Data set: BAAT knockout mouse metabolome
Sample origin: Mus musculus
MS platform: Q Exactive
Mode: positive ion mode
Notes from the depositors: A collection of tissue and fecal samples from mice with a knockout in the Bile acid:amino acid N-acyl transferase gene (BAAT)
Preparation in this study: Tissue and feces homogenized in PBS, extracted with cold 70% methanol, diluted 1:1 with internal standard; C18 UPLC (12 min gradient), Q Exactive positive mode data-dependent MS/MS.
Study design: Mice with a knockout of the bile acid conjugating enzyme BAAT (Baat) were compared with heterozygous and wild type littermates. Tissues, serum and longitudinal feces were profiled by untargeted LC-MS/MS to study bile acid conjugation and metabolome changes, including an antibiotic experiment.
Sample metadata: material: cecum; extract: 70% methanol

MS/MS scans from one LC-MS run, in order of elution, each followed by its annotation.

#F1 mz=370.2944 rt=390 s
{60.081, 10.3} C3H10N+
{67.054, 5.1} C5H7+
{69.070, 6.9} C5H9+
{79.054, 4.4} C6H7+
{81.070, 7.2} C6H9+
{85.028, 100.0} C4H5O2+
{86.096, 10.3} C5H12N+
{91.054, 4.6} C7H7+
{95.086, 3.3}
{105.070, 4.3} C8H9+
{107.086, 3.2}
{132.102, 3.9}
{310.130, 3.5}
{311.222, 5.3} C18H31O4+ (loss of C3H9N)
{324.253, 5.0} C19H34NO3+ (loss of C2H6O)
{337.131, 3.2}
{364.782, 4.2}
{370.294, 35.3} C21H40NO4+ precursor
-> Fragments are those of a acylcarnitine. Mass fits CAR 14:1, C21H39NO4, as [M+H]+.

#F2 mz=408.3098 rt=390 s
{67.054, 8.6} C5H7+
{81.070, 11.5} C6H9+
{95.085, 12.4} C7H11+
{105.070, 13.9} C8H9+
{107.086, 12.9} C8H11+
{108.045, 6.1}
{109.101, 6.1} C8H13+
{119.085, 15.7} C9H11+
{131.085, 7.1} C10H11+
{133.101, 10.0} C10H13+
{145.101, 11.6} C11H13+
{157.101, 7.9} C12H13+
{159.117, 12.8} C12H15+
{185.133, 6.5} C14H17+
{199.148, 7.2} C15H19+
{213.163, 7.9} C16H21+
{355.262, 100.0} C24H35O2+ (loss of 2 H2O + NH3)
{373.273, 54.3} C24H37O3+ (loss of H2O + NH3)
-> The ion is C24H42NO4+. Likely class: Steroids and steroid derivatives. Confidence 1.00.

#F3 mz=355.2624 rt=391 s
{79.054, 7.7} C6H7+
{91.054, 6.6} C7H7+
{93.070, 13.5} C7H9+
{95.085, 8.6} C7H11+
{105.070, 12.2} C8H9+
{107.085, 14.1} C8H11+
{119.085, 8.4} C9H11+
{133.101, 13.4} C10H13+
{145.102, 12.7} C11H13+
{147.117, 5.6} C11H15+
{157.101, 5.9} C12H13+
{159.116, 12.6} C12H15+
{161.132, 8.1} C12H17+
{199.148, 6.6} C15H19+
{213.164, 9.1} C16H21+
{237.899, 6.0}
{241.196, 5.8} C18H25+
{355.262, 100.0} C24H35O2+ precursor
-> The ion is C24H35O2+. Confidence 1.00.
Chance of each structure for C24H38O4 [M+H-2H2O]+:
  Apocholic acid, CC(CCC(=O)O)C1CCC2=C3CCC4CC(O)CCC4(C)C3CC(O)C21C (0.18)
  7alpha,12alpha-Dihydroxy-5beta-chol-3-en-24-oic Acid, CC(CCC(=O)O)C1CCC2C3C(O)CC4C=CCCC4(C)C3CC(O)C12C (0.06)
  CC(CCC(=O)O)=C1CCC2C3C(O)CC4CC(O)CCC4(C)C3CCC12C (0.04)
  other (0.72)

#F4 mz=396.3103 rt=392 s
{60.081, 9.0} C3H10N+
{67.054, 8.0} C5H7+
{81.070, 17.2} C6H9+
{85.028, 100.0} C4H5O2+
{93.070, 6.1} C7H9+
{94.081, 4.1}
{95.085, 5.9} C7H11+
{99.044, 7.4} C5H7O2+
{336.204, 4.3}
{337.236, 7.0} C20H33O4+ (loss of C3H9N)
{396.310, 67.7} C23H42NO4+ precursor
-> Lipid: CAR 16:2 (C23H41NO4, [M+H]+). The chain is known only by its carbons and double bonds.

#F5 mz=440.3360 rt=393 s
{55.054, 3.2}
{57.034, 2.9}
{60.081, 12.4} C3H10N+
{67.054, 8.5} C5H7+
{69.070, 3.9}
{79.054, 3.4}
{81.070, 7.1} C6H9+
{84.081, 2.5}
{85.028, 100.0} C4H5O2+
{91.069, 2.4}
{93.070, 2.8}
{95.085, 6.9} C7H11+
{107.085, 3.1}
{135.117, 2.5}
{144.101, 3.5}
{145.049, 3.3}
{440.336, 69.6} C25H46NO5+ precursor
-> Lipid: CAR 18:2;O (C25H45NO5, [M+H]+).

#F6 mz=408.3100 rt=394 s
{67.054, 8.7} C5H7+
{81.070, 16.9} C6H9+
{85.028, 9.0} C4H5O2+
{93.070, 14.0} C7H9+
{95.086, 13.5} C7H11+
{105.070, 13.9} C8H9+
{107.085, 13.7} C8H11+
{119.086, 15.8} C9H11+
{121.101, 8.8} C9H13+
{145.101, 11.2} C11H13+
{147.116, 7.3} C11H15+
{159.116, 9.5} C12H15+
{185.132, 6.9} C14H17+
{213.163, 9.8} C16H21+
{355.221, 10.2}
{355.262, 100.0} C24H35O2+ (loss of 2 H2O + NH3)
{373.273, 38.6} C24H37O3+ (loss of H2O + NH3)
{408.309, 18.3} C24H42NO4+ precursor
-> The ion is C24H42NO4+. Confidence 1.00.

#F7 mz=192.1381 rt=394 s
{55.001, 3.0}
{58.005, 2.3}
{72.044, 6.9} C3H6NO+
{91.066, 3.1}
{100.076, 6.8} C5H10NO+ from *C(=O)N(CC)CC
{107.049, 3.0}
{109.064, 6.4} C7H9O+ (loss of C5H9N)
{119.049, 100.0} C8H7O+ from *C(=O)c1cccc(C)c1
{120.081, 3.5}
{126.022, 3.0}
{146.096, 14.1} C10H12N+ (loss of C2H6O)
{192.138, 64.0} C12H18NO+ precursor
-> [M+H]+ of C12H17NO: DEET, CCN(CC)C(=O)c1cccc(C)c1. Confidence 0.93.
Chance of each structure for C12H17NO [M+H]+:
  DEET, CCN(CC)C(=O)c1cccc(C)c1 (0.93)
  other (0.07)

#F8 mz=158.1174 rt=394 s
{55.955, 2.0}
{56.050, 54.3} C3H6N+
{57.070, 5.5} C4H9+
{69.070, 19.6} C5H9+ (loss of C3H7NO2)
{70.065, 7.9} C4H8N+ (loss of C4H8O2)
{77.049, 2.4}
{84.081, 3.0}
{86.060, 2.5}
{86.096, 41.2} C5H12N+ (loss of C3H4O2)
{102.055, 26.1} C4H8NO2+ (loss of C4H8)
{102.091, 7.2} C5H12NO+ (loss of C3H4O)
{112.075, 3.2}
{112.112, 100.0} C7H14N+ (loss of CH2O2)
{130.123, 11.3} C7H16NO+ (loss of CO)
{158.117, 19.8} C8H16NO2+ precursor
-> Ion C8H16NO2+, likely [M+H]+ of C8H15NO2; structure open. Confidence 0.87.
Chance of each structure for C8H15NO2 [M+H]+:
  2-(ethenylamino)-4-methylpentanoic acid, C=CNC(CC(C)C)C(=O)O (0.13)
  2-methyl-4-(2-methylpropyl)-1,3-oxazolidin-5-one, CC(C)CC1NC(C)OC1=O (0.04)
  other (0.83)
